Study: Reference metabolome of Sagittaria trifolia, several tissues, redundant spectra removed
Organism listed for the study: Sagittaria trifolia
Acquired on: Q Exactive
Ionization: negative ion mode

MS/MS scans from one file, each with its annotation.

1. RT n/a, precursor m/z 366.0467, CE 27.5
61.988 | 999
125.024 | 182 C6H5O3-
151.004 | 24
153.019 | 29
175.041 | 27
177.019 | 42 C9H5O4-
178.999 | 21
285.041 | 135
303.051 | 161
-> Tentative composition C15H12NO10-. Estimated probability 0.83.

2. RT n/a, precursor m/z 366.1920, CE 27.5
57.034 | 18 C3H5O-
59.014 | 24 C2H3O2-
69.035 | 25 C4H5O-
70.030 | 11
71.014 | 308 C3H3O2-
71.050 | 13 C4H7O-
72.046 | 30 C3H6NO-
88.040 | 88 C3H6NO2-
96.993 | 13 C4HO3-
98.061 | 199 C5H8NO-
99.045 | 19 C5H7O2-
100.077 | 11
108.045 | 9
108.082 | 18 C7H10N-
110.061 | 35 C6H8NO-
115.004 | 221 C4H3O4-
126.092 | 54 C7H12NO-
180.139 | 30 C11H18NO-
250.181 | 37 C15H24NO2-
251.165 | 199 C15H23O3-
252.168 | 14
304.192 | 16 C18H26NO3-
307.086 | 9
322.203 | 135 C18H28NO4-
323.206 | 14
328.221 | 13
348.182 | 13 C19H26NO5-
366.192 | 999 precursor
-> C19H28NO6-; most likely C19H29NO6 as [M-H]-. No structure assigned. Estimated probability 0.98.

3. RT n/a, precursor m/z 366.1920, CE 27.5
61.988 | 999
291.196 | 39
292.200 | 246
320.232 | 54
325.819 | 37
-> The ion is C19H28NO6-. Estimated probability 0.92.

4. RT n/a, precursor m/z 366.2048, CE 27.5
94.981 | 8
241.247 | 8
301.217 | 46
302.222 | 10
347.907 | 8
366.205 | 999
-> No confident match or formula.

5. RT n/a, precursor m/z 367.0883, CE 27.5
67.019 | 133 C4H3O-
71.014 | 42 C3H3O2-
85.010 | 20
85.030 | 29
99.045 | 56 C5H7O2-
111.009 | 999 C5H3O3-
112.012 | 28
113.024 | 37
115.021 | 68
143.035 | 466 C6H7O4-
157.032 | 26
187.025 | 20
187.042 | 62
277.073 | 46
-> C13H19O12-; most likely C13H20O12 as [M-H]-. No structure assigned. Estimated probability 0.99.

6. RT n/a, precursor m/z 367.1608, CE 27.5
55.019 | 53 C3H3O-
57.034 | 58 C3H5O-
59.014 | 817 C2H3O2-
71.014 | 587 C3H3O2-
72.993 | 29
73.029 | 223 C3H5O2-
83.014 | 134 C4H3O2-
85.030 | 279 C4H5O2-
87.009 | 32
89.024 | 293 C3H5O3-
95.014 | 34
97.029 | 38
99.009 | 99 C4H3O3-
101.024 | 667 C4H5O3-
111.009 | 49 C5H3O3-
113.025 | 180 C5H5O3-
125.024 | 41 C6H5O3-
131.035 | 200 C5H7O4-
134.037 | 23
143.035 | 37
149.046 | 83 C5H9O5-
159.030 | 26
161.046 | 149 C6H9O5-
193.051 | 34
233.067 | 30
235.119 | 999 C10H19O6-
236.121 | 51
367.161 | 733 precursor
-> The ion is C15H27O10-. Estimated probability 1.00.

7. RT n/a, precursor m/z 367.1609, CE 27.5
59.014 | 998 C2H3O2-
69.034 | 20
71.014 | 69 C3H3O2-
73.030 | 58 C3H5O2-
83.014 | 35
85.029 | 31
89.024 | 44 C3H5O3-
101.024 | 86 C4H5O3-
113.025 | 135 C5H5O3-
119.035 | 54 C4H7O4-
145.087 | 999 C7H13O3-
146.091 | 44
161.045 | 42 C6H9O5-
187.098 | 29
-> Tentative composition C15H27O10-. Estimated probability 0.87.

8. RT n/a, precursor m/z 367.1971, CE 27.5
59.014 | 999 C2H3O2-
71.014 | 121 C3H3O2-
73.030 | 57 C3H5O2-
85.030 | 58 C4H5O2-
89.024 | 22
99.009 | 20
101.024 | 84 C4H5O3-
113.025 | 61 C5H5O3-
161.046 | 154 C6H9O5-
307.176 | 294 C14H27O7-
308.181 | 20
331.907 | 35
-> Level 3: related to the [M+HCOO]- ion of 2-(hydroxymethyl)-6-(3-hydroxy-6-methylheptoxy)oxane-3,4,5-triol, CC(C)CCC(O)CCOC1OC(CO)C(O)C(O)C1O, with +CH2 (+14.0157 Da). So [M+HCOO]- of C15H30O7. Reads as one more CH2 (methylated form or homolog). The scaffold is a hypothesis.

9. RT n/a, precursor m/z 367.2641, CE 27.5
133.066 | 21
149.097 | 837 C10H13O-
150.100 | 45
205.160 | 819 C14H21O-
206.163 | 47
367.264 | 999 precursor
-> C25H35O2-; most likely C25H36O2 as [M-H]-. No structure assigned. Class: Benzene and substituted derivatives. Estimated probability 1.00.
Chance of each structure for C25H36O2 [M-H]-: CC(C)(C)CC(C)(C)c1ccc(O)c(Cc2cc(C(C)(C)C)ccc2O)c1 (in silico), p=18%; CC(C)(C)c1cc(Cc2cccc(C(C)(C)C)c2O)c(O)c(C(C)(C)C)c1, p=4%; CC(C)(C)c1ccc(O)c(Cc2cc(C(C)(C)C)cc(C(C)(C)C)c2O)c1 (in silico), p=3%; none of these, p=75%

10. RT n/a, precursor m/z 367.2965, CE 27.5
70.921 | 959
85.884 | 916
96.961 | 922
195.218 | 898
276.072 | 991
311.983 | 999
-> Unknown.

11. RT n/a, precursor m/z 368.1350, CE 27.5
57.035 | 40 C3H5O-
59.014 | 74 C2H3O2-
61.988 | 29
69.035 | 41 C4H5O-
71.014 | 26
73.030 | 100 C3H5O2-
83.050 | 81 C5H7O-
84.046 | 101 C4H6NO-
95.050 | 26
97.066 | 33 C6H9O-
100.041 | 32 C4H6NO2-
102.056 | 776 C4H8NO2-
103.060 | 28
115.040 | 32 C5H7O3-
128.035 | 670 C5H6NO3-
133.102 | 71 C10H13-
146.046 | 63 C5H8NO4-
151.113 | 47 C10H15O-
161.097 | 33 C11H13O-
177.093 | 110 C11H13O2-
195.103 | 36 C11H15O3-
218.155 | 26
239.092 | 541 C12H15O5-
274.843 | 31
298.735 | 28
324.146 | 177 C16H22NO6-
350.125 | 299 C17H20NO7-
368.136 | 999 precursor
-> The ion is C17H22NO8-. Class: Carboxylic acids and derivatives. Estimated probability 1.00.

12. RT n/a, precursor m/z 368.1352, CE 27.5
59.014 | 54 C2H3O2-
61.988 | 30
73.030 | 66 C3H5O2-
83.050 | 37
84.046 | 60 C4H6NO-
95.050 | 21
100.041 | 58 C4H6NO2-
102.056 | 875 C4H8NO2-
108.045 | 30
110.061 | 23
112.040 | 44 C5H6NO2-
112.076 | 20
115.040 | 22
128.035 | 827 C5H6NO3-
129.039 | 24
133.103 | 31
146.046 | 999 C5H8NO4-
147.049 | 21
151.113 | 43 C10H15O-
176.109 | 22
177.092 | 84 C11H13O2-
195.102 | 39
239.092 | 107 C12H15O5-
324.145 | 46 C16H22NO6-
350.125 | 68 C17H20NO7-
368.135 | 633 precursor
-> C17H22NO8-; most likely C17H23NO8 as [M-H]-. No structure assigned. Estimated probability 0.98.

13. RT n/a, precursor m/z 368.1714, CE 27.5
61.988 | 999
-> The ion is C18H26NO7-. Estimated probability 0.95.

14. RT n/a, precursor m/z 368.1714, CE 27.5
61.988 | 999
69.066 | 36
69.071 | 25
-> The ion is C18H26NO7-. Estimated probability 0.96.

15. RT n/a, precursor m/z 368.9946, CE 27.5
71.014 | 92 C3H3O2-
85.030 | 744 C4H5O2-
111.009 | 230 C5H3O3-
119.050 | 86
129.019 | 707 C5H5O4-
143.020 | 594
149.009 | 84 C4H5O6-
150.989 | 122 C3H3O7-
151.001 | 101
163.040 | 104
167.057 | 90
168.999 | 848 C3H5O8-
170.001 | 80
173.009 | 117 C6H5O6-
184.977 | 108
194.991 | 89
211.046 | 233
212.989 | 999 C4H5O10-
213.991 | 131
219.015 | 198 C7H7O8-
226.988 | 188
237.025 | 180 C7H9O9-
263.004 | 224 C8H7O10-
281.015 | 148 C8H9O11-
306.995 | 124 C9H7O12-
308.933 | 280
325.004 | 134 C9H9O13-
350.984 | 80 C10H7O14-
-> Formula C10H10O15 ([M-H]-), rings plus double bonds: 6. No structure assigned.

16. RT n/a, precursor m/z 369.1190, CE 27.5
55.019 | 46 C3H3O-
69.035 | 999 C4H5O-
79.019 | 42 C5H3O-
97.030 | 172 C5H5O2-
99.009 | 238 C4H3O3-
141.019 | 90 C6H5O4-
185.009 | 519 C7H5O6-
369.118 | 153 precursor
-> C17H21O9-; most likely C17H22O9 as [M-H]-. No structure assigned. Estimated probability 0.99.

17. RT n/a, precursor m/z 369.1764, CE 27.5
59.014 | 999 C2H3O2-
61.988 | 49
71.014 | 52 C3H3O2-
85.030 | 21
101.024 | 35
113.025 | 20
161.046 | 27
309.157 | 30
-> Tentative composition C15H29O10-. Estimated probability 0.62.

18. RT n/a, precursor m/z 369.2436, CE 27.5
133.103 | 33
147.082 | 21
163.113 | 999 C11H15O-
164.116 | 59
179.108 | 188 C11H15O2-
183.841 | 21
193.123 | 269 C12H17O2-
301.217 | 46 C20H29O2-
311.170 | 33
337.217 | 117 C23H29O2-
369.244 | 799 precursor
-> C24H33O3-; most likely C24H34O3 as [M-H]-. No structure assigned. Estimated probability 0.98.

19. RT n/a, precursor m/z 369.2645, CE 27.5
59.014 | 49 C2H3O2-
61.988 | 26
89.024 | 21
91.040 | 107 C3H7O3-
113.097 | 25
195.139 | 147 C12H19O2-
277.217 | 149 C18H29O2-
295.228 | 999 C18H31O3-
296.231 | 95
-> The ion is C21H37O5-. Estimated probability 1.00.

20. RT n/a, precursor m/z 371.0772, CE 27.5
121.030 | 999 C7H5O2-
122.033 | 36
179.035 | 119 C9H7O4-
333.207 | 32
371.077 | 171 precursor
-> C19H15O8-; most likely C19H16O8 as [M-H]-. No structure assigned. Estimated probability 0.85.

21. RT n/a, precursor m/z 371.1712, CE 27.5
55.019 | 36
59.014 | 775 C2H3O2-
61.988 | 37
69.035 | 999 C4H5O-
71.014 | 162 C3H3O2-
72.993 | 21
73.029 | 268 C3H5O2-
83.014 | 66 C4H3O2-
85.029 | 27
89.024 | 64 C3H5O3-
97.030 | 184 C5H5O2-
99.009 | 231 C4H3O3-
101.024 | 200 C4H5O3-
102.986 | 39
113.025 | 92 C5H5O3-
131.035 | 24
141.019 | 81 C6H5O4-
149.097 | 106 C10H13O-
161.045 | 21
162.839 | 21
166.051 | 48
177.019 | 27
185.009 | 578 C7H5O6-
185.118 | 36
241.054 | 60
-> The ion is C18H27O8-. Estimated probability 0.97.

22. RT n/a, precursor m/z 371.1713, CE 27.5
59.014 | 197 C2H3O2-
61.988 | 71
73.029 | 72 C3H5O2-
167.108 | 999 C10H15O2-
191.107 | 82 C12H15O2-
253.180 | 165 C15H25O3-
273.186 | 76
299.089 | 44
317.176 | 167
330.397 | 46
335.187 | 686
336.187 | 42
358.822 | 39
-> The ion is C18H27O8-. Estimated probability 0.95.
